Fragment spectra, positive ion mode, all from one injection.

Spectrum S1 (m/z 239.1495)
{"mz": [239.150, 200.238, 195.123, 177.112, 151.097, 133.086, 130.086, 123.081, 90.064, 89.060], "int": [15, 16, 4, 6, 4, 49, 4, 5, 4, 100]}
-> Main product ions: 177.112 C8H17O4+, 151.097 C6H15O4+, 133.086 C6H13O3+, 123.081 C8H11O+, 89.060 C4H9O2+. Composition C10H23O6+; not identified further. Possibly formed in the source. It comes off at 682 s.

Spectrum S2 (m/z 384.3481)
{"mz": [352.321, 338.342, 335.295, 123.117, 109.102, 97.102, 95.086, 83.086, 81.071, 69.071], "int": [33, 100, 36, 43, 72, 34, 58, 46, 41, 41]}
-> Peaks explained: 338.342 C22H44NO+, 109.102 C8H13+. C23H46NO3+; most likely C23H45NO3 as [M+H]+. No structure assigned. It comes off at 680 s.
Candidates for C23H45NO3 [M+H]+, with the chance of each: 23-amino-23-oxotricosanoic acid, NC(=O)CCCCCCCCCCCCCCCCCCCCCC(=O)O, p=0.10; other, p=0.90

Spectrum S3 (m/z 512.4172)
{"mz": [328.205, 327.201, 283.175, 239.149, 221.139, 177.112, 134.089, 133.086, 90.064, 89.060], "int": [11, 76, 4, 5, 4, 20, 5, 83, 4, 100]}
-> Fragments: 133.086 C6H13O3+, 89.060 C4H9O2+. C26H58NO8+; most likely C26H54O8 as [M+NH4]+. No structure assigned. Likely class: Organooxygen compounds. It comes off at 661 s.
Candidates for C26H54O8 [M+NH4]+, with the chance of each: Dodecylheptaglycol, CCCCCCCCCCCCOCCOCCOCCOCCOCCOCCOCCO, p=0.30; CCCCCCCCCCC(C)OCCOCCOCCOCCOCCOCCOCCO (in silico), p=0.05; other, p=0.65

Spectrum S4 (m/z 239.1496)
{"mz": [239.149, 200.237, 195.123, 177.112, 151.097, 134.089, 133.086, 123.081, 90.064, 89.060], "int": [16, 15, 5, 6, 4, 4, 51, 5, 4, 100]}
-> Main product ions: 177.112 C8H17O4+, 133.086 C6H13O3+, 89.060 C4H9O2+. Composition C10H23O6+; not identified further. Likely class: Organooxygen compounds. Possibly formed in the source. It comes off at 664 s.

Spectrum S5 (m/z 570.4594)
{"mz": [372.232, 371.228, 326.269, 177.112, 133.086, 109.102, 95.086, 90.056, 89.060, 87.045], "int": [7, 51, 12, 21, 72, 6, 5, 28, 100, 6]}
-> Composition C29H64NO9+; not identified further. Likely class: Organooxygen compounds. It comes off at 690 s.

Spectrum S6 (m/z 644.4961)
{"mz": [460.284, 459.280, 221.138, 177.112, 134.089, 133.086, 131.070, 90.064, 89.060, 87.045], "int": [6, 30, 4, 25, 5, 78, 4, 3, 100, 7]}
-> Fragments: 459.280 C20H43O11+, 133.086 C6H13O3+, 89.060 C4H9O2+. C32H70NO11+; most likely C32H66O11 as [M+NH4]+. No structure assigned. Likely class: Organooxygen compounds. It comes off at 659 s.
Candidates for C32H66O11 [M+NH4]+, with the chance of each: CCCCCCCCCCCCOCCOCCOCCOCCOCCOCCOCCOCCOCCOCCO, p=0.37; CC(C)CC(C)CC(CC(C)C)OCCOCCOCCOCCOCCOCCOCCOCCOCCOCCO, p=0.06; CCCCCCCCCCC(C)OCCOCCOCCOCCOCCOCCOCCOCCOCCOCCO (in silico), p=0.04; other, p=0.53

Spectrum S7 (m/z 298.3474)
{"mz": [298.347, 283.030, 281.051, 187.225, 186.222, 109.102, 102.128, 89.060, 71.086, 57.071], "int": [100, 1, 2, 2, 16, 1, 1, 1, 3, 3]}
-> Composition C20H44N+; not identified further. Likely class: Organonitrogen compounds. It comes off at 668 s.

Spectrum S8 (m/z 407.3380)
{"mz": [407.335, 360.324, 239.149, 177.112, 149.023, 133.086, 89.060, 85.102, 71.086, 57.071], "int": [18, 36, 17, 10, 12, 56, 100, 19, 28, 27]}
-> Assigned ions: 85.102 C6H13+, 71.086 C5H11+, 57.071 C4H9+. Formula C22H46O6, ion [M+H]+. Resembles Laureth-5 (CCCCCCCCCCCCOCCOCCOCCOCCOCCO) but not peak for peak; possibly an isomer. Chain isomers are possible. It comes off at 672 s.

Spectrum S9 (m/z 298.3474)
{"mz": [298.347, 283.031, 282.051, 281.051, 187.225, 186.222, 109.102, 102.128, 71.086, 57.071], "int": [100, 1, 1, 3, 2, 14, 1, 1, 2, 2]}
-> Assigned ions: 186.222 C12H28N+, 102.128 C6H16N+, 71.086 C5H11+, 57.071 C4H9+. Composition C20H44N+; not identified further. Likely class: Organonitrogen compounds. It comes off at 674 s.

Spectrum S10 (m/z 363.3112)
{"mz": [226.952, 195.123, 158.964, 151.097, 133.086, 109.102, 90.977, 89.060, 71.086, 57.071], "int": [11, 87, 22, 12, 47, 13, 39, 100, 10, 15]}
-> Main product ions: 195.123 C8H19O5+, 57.071 C4H9+. C20H43O5+; most likely C20H42O5 as [M+H]+. No structure assigned. Likely class: Organooxygen compounds. It comes off at 665 s.
Candidates for C20H42O5 [M+H]+, with the chance of each: 3,6,9,12-Tetraoxatetracosan-1-ol, CCCCCCCCCCCCOCCOCCOCCOCCO, p=0.30; 2-[2-[2-[2-(3-methylundecoxy)ethoxy]ethoxy]ethoxy]ethanol, CCCCCCCCC(C)CCOCCOCCOCCOCCO, p=0.03; 2-[2-[2-(2-dodecan-2-yloxyethoxy)ethoxy]ethoxy]ethanol, CCCCCCCCCCC(C)OCCOCCOCCOCCO, p=0.03; other, p=0.64

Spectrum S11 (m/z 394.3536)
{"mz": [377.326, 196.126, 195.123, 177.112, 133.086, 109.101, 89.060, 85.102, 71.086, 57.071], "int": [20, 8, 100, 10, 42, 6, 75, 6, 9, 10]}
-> Assigned ions: 195.123 C8H19O5+, 109.101 C8H13+, 71.086 C5H11+, 57.071 C4H9+. C21H48NO5+; most likely C21H44O5 as [M+NH4]+. No structure assigned. Likely class: Organooxygen compounds. It comes off at 690 s.
Candidates for C21H44O5 [M+NH4]+, with the chance of each: 2-[2-[2-(2-tridecoxyethoxy)ethoxy]ethoxy]ethanol, CCCCCCCCCCCCCOCCOCCOCCOCCO, p=0.30; 2-[2-[2-[2-(11-methyldodecoxy)ethoxy]ethoxy]ethoxy]ethanol, CC(C)CCCCCCCCCCOCCOCCOCCOCCO, p=0.05; other, p=0.65

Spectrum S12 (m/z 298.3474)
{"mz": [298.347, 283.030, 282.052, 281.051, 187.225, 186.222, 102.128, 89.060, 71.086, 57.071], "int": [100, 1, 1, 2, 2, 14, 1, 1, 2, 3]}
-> Main product ions: 186.222 C12H28N+, 57.071 C4H9+. Composition C20H44N+; not identified further. Likely class: Organonitrogen compounds. It comes off at 662 s.

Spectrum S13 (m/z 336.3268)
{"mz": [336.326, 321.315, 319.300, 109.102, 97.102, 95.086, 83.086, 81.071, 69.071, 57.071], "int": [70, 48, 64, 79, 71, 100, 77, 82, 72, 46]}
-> Fragment formulas: 109.102 C8H13+, 97.102 C7H13+, 95.086 C7H11+, 83.086 C6H11+, 81.071 C6H9+, 69.071 C5H9+. C22H42NO+; most likely C22H41NO as [M+H]+. No structure assigned. It comes off at 687 s.

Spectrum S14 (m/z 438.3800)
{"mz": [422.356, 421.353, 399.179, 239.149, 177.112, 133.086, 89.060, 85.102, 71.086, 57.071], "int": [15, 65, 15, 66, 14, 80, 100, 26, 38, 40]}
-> Peaks explained: 421.353 C23H49O6+, 239.149 C10H23O6+, 71.086 C5H11+, 57.071 C4H9+. C23H52NO6+; most likely C23H48O6 as [M+NH4]+. No structure assigned. Likely class: Organooxygen compounds. It comes off at 673 s.
Candidates for C23H48O6 [M+NH4]+, with the chance of each: 2-[2-[2-[2-(2-tridecoxyethoxy)ethoxy]ethoxy]ethoxy]ethanol, CCCCCCCCCCCCCOCCOCCOCCOCCOCCO, p=0.30; other, p=0.70

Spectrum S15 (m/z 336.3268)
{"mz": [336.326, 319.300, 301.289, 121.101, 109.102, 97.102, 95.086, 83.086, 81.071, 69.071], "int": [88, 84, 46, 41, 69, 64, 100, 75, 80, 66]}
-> Assigned ions: 319.300 C22H39O+, 95.086 C7H11+, 81.071 C6H9+. Composition C22H42NO+; not identified further. It comes off at 693 s.

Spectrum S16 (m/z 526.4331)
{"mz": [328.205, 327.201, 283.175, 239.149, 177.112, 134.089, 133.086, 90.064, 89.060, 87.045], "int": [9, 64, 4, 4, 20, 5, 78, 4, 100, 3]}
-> Fragment formulas: 327.201 C14H31O8+, 283.175 C12H27O7+. C27H60NO8+; most likely C27H56O8 as [M+NH4]+. No structure assigned. Likely class: Organooxygen compounds. It comes off at 679 s.
Candidates for C27H56O8 [M+NH4]+, with the chance of each: CCCCCCCCCCCCCOCCOCCOCCOCCOCCOCCOCCO, p=0.19; CCCCCCCCCCCC(C)OCCOCCOCCOCCOCCOCCOCCO (in silico), p=0.10; other, p=0.71

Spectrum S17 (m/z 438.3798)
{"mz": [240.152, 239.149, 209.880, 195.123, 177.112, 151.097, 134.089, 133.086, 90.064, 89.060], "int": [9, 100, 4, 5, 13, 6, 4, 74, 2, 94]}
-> Assigned ions: 239.149 C10H23O6+, 195.123 C8H19O5+, 151.097 C6H15O4+. C23H52NO6+; most likely C23H48O6 as [M+NH4]+. No structure assigned. Likely class: Organooxygen compounds. It comes off at 685 s.
Candidates for C23H48O6 [M+NH4]+, with the chance of each: 2-[2-[2-[2-(2-tridecoxyethoxy)ethoxy]ethoxy]ethoxy]ethanol, CCCCCCCCCCCCCOCCOCCOCCOCCOCCO, p=0.13; CCCCCCCCCCCC(C)OCCOCCOCCOCCOCCO (in silico), p=0.08; CCCCCCCC(CCCCC)OCCOCCOCCOCCOCCO, p=0.03; other, p=0.76

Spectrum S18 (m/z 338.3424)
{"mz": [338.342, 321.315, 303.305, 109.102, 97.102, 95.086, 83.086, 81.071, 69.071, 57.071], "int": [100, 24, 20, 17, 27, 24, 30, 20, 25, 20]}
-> Main product ions: 97.102 C7H13+, 83.086 C6H11+. C22H43NO, seen as [M+H]+: FA 22:1 amide. Compound class: fatty acid amide. It comes off at 686 s.

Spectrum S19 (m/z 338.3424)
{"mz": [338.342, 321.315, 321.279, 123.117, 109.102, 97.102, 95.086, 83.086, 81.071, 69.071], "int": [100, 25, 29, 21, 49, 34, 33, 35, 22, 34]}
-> Main product ions: 109.102 C8H13+, 83.086 C6H11+. Composition C22H44NO+; not identified further. It comes off at 659 s.

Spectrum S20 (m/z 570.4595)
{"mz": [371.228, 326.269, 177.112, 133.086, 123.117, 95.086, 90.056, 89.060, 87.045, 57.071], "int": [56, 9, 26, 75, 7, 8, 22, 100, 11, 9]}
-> Fragments: 371.228 C16H35O9+, 177.112 C8H17O4+, 133.086 C6H13O3+, 89.060 C4H9O2+. Composition C29H64NO9+; not identified further. Likely class: Organooxygen compounds. It comes off at 696 s.

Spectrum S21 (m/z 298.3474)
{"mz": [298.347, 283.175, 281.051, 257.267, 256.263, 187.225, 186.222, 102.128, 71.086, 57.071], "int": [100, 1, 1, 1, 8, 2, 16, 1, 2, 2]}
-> Peaks explained: 186.222 C12H28N+, 71.086 C5H11+, 57.071 C4H9+. Composition C20H44N+; not identified further. Likely class: Organonitrogen compounds. It comes off at 698 s.

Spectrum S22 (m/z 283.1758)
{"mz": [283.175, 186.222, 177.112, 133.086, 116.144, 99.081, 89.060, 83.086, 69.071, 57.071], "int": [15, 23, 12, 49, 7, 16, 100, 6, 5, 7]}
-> Main product ions: 133.086 C6H13O3+, 89.060 C4H9O2+. Formula C12H26O7, ion [M+H]+. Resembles Hexaethylene glycol (OCCOCCOCCOCCOCCOCCO) but not peak for peak; possibly an isomer. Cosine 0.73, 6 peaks. It comes off at 681 s.

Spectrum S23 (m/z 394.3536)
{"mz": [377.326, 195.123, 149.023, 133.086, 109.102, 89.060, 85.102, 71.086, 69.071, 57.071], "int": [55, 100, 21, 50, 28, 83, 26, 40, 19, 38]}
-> Fragment formulas: 377.326 C21H45O5+, 195.123 C8H19O5+, 71.086 C5H11+. C21H48NO5+; most likely C21H44O5 as [M+NH4]+. No structure assigned. Likely class: Organooxygen compounds. It comes off at 679 s.
Candidates for C21H44O5 [M+NH4]+, with the chance of each: 2-[2-[2-(2-tridecoxyethoxy)ethoxy]ethoxy]ethanol, CCCCCCCCCCCCCOCCOCCOCCOCCO, p=0.30; 2-[2-[2-[2-(11-methyldodecoxy)ethoxy]ethoxy]ethoxy]ethanol, CC(C)CCCCCCCCCCOCCOCCOCCOCCO, p=0.05; other, p=0.65

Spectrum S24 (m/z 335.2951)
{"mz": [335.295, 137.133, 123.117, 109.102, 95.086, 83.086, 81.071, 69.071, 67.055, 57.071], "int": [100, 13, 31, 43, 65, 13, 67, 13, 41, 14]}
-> Main product ions: 109.102 C8H13+, 95.086 C7H11+, 81.071 C6H9+. Composition C22H39O2+; not identified further. Likely class: Fatty Acyls. It comes off at 679 s.

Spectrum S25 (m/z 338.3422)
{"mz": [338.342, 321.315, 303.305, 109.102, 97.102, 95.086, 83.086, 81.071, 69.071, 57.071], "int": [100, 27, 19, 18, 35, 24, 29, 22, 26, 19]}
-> Fragment formulas: 321.315 C22H41O+, 97.102 C7H13+, 83.086 C6H11+, 69.071 C5H9+. Composition C22H44NO+; not identified further. It comes off at 692 s.

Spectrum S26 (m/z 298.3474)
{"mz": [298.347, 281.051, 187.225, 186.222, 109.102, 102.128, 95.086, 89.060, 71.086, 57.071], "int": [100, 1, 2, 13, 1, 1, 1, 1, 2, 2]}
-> Fragment formulas: 186.222 C12H28N+, 71.086 C5H11+, 57.071 C4H9+. Composition C20H44N+; not identified further. Likely class: Organonitrogen compounds. It comes off at 686 s.

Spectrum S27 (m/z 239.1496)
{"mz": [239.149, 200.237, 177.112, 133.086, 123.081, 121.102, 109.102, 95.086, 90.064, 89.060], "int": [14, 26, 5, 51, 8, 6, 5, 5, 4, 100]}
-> Assigned ions: 133.086 C6H13O3+, 123.081 C8H11O+, 121.102 C9H13+, 89.060 C4H9O2+. pentaethylene glycol, OCCOCCOCCOCCOCCO; C10H22O6, [M+H]+. No standard was run. Likely class: Organooxygen compounds. It comes off at 687 s.
Candidates for C10H22O6 [M+H]+, with the chance of each: pentaethylene glycol, OCCOCCOCCOCCOCCO, p=0.93; other, p=0.07

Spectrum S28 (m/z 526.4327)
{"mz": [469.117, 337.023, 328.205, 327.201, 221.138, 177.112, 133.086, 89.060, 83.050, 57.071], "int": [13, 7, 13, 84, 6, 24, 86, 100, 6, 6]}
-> Peaks explained: 327.201 C14H31O8+, 57.071 C4H9+. C27H60NO8+; most likely C27H56O8 as [M+NH4]+. No structure assigned. Likely class: Organooxygen compounds. It comes off at 686 s.
Candidates for C27H56O8 [M+NH4]+, with the chance of each: CCCCCCCCCCCCCOCCOCCOCCOCCOCCOCCOCCO, p=0.19; CCCCCCCCCCCC(C)OCCOCCOCCOCCOCCOCCOCCO (in silico), p=0.10; other, p=0.71

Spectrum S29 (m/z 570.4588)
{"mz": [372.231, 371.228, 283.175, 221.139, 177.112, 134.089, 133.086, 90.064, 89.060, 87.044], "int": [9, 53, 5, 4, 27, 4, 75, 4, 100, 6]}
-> Peaks explained: 371.228 C16H35O9+, 133.086 C6H13O3+, 89.060 C4H9O2+. C29H64NO9+; most likely C29H60O9 as [M+NH4]+. No structure assigned. Likely class: Organooxygen compounds. It comes off at 684 s.
Candidates for C29H60O9 [M+NH4]+, with the chance of each: CCCCCCCCCCCC(C)OCCOCCOCCOCCOCCOCCOCCOCCO, p=0.26; CCCCCCCCCCCCCOCCOCCOCCOCCOCCOCCOCCOCCO, p=0.14; CCCCCCCCCCC(CC)OCCOCCOCCOCCOCCOCCOCCOCCO (in silico), p=0.04; CCCCCCC(CCCCCC)OCCOCCOCCOCCOCCOCCOCCOCCO (in silico), p=0.03; other, p=0.53

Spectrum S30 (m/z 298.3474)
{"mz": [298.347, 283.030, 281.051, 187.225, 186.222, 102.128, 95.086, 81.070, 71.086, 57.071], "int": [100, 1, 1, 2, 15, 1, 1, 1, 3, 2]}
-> Peaks explained: 186.222 C12H28N+, 102.128 C6H16N+, 71.086 C5H11+, 57.071 C4H9+. Composition C20H44N+; not identified further. Likely class: Organonitrogen compounds. It comes off at 656 s.

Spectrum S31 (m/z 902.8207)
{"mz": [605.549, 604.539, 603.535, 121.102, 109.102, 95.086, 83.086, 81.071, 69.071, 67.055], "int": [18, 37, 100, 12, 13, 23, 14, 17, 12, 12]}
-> Fragments: 603.535 C39H71O4+, 95.086 C7H11+. Level 3: TG 54:3 | C57H104O6 | [M+NH4]+. Only the total of carbons and double bonds is known. It comes off at 697 s.

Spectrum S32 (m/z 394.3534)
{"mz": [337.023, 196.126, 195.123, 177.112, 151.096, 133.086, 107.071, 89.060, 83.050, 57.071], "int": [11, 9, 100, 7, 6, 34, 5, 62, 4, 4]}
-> Peaks explained: 195.123 C8H19O5+, 151.096 C6H15O4+. C21H48NO5+; most likely C21H44O5 as [M+NH4]+. No structure assigned. Likely class: Organooxygen compounds. It comes off at 684 s.
Candidates for C21H44O5 [M+NH4]+, with the chance of each: 2-[2-[2-(2-tridecoxyethoxy)ethoxy]ethoxy]ethanol, CCCCCCCCCCCCCOCCOCCOCCOCCO, p=0.13; 2-[2-[2-(2-tridecan-7-yloxyethoxy)ethoxy]ethoxy]ethanol, CCCCCCC(CCCCCC)OCCOCCOCCOCCO, p=0.06; CCCCCCCCCCCC(C)OCCOCCOCCOCCO (in silico), p=0.04; other, p=0.77

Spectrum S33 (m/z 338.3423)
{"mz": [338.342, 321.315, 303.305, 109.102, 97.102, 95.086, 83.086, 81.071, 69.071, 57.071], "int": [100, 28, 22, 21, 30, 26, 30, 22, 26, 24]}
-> Losses: H3N (ammonia) to 321.315. FA 22:1 amide, C22H43NO, [M+H]+ (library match). Class: fatty acid amide. It comes off at 697 s.

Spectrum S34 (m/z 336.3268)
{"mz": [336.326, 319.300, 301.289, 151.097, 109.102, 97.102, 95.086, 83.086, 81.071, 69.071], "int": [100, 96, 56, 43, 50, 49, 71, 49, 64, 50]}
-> Fragments: 319.300 C22H39O+, 301.289 C22H37+, 95.086 C7H11+, 81.071 C6H9+. C22H42NO+; most likely C22H41NO as [M+H]+. No structure assigned. It comes off at 674 s.

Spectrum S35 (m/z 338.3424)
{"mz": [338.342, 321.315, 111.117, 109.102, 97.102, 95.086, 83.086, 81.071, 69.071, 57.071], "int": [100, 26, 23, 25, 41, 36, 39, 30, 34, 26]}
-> Fragments: 321.315 C22H41O+, 97.102 C7H13+, 95.086 C7H11+, 83.086 C6H11+, 81.071 C6H9+, 69.071 C5H9+. Composition C22H44NO+; not identified further. Likely class: Fatty Acyls. It comes off at 680 s.

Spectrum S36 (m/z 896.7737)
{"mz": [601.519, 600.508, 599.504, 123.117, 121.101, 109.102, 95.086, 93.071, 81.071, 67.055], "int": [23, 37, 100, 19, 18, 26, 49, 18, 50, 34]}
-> Peaks explained: 599.504 C39H67O4+, 81.071 C6H9+. Lipid: TG 54:6 (C57H98O6, [M+NH4]+). It comes off at 696 s.

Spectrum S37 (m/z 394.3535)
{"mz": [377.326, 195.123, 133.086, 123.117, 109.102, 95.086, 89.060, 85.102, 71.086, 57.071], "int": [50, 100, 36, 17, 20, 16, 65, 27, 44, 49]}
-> Assigned ions: 377.326 C21H45O5+, 195.123 C8H19O5+, 57.071 C4H9+. C21H48NO5+; most likely C21H44O5 as [M+NH4]+. No structure assigned. Likely class: Organooxygen compounds. It comes off at 666 s.
Candidates for C21H44O5 [M+NH4]+, with the chance of each: 2-[2-[2-(2-tridecoxyethoxy)ethoxy]ethoxy]ethanol, CCCCCCCCCCCCCOCCOCCOCCOCCO, p=0.30; 2-[2-[2-[2-(11-methyldodecoxy)ethoxy]ethoxy]ethoxy]ethanol, CC(C)CCCCCCCCCCOCCOCCOCCOCCO, p=0.05; other, p=0.65

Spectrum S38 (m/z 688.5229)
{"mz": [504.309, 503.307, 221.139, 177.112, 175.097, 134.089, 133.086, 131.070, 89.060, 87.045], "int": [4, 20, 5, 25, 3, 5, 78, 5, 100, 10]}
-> Peaks explained: 503.307 C22H47O12+, 177.112 C8H17O4+, 133.086 C6H13O3+, 89.060 C4H9O2+. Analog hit: Polidocanol | CCCCCCCCCCCCOCCOCCOCCOCCOCCOCCOCCOCCOCCO | [M+NH4]+ | delta +88.0524 | +C4H8O2. 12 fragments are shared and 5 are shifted. That gives C34H70O12 ([M+NH4]+). The formula is firmer than the structure. It comes off at 658 s.

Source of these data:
MS platform: Q Exactive HF-X
Method: positive mode, MS2, Q Exactive HF-X
Run type: blank
Data set: DOM Interlab-LCMS 2021 - lab 18
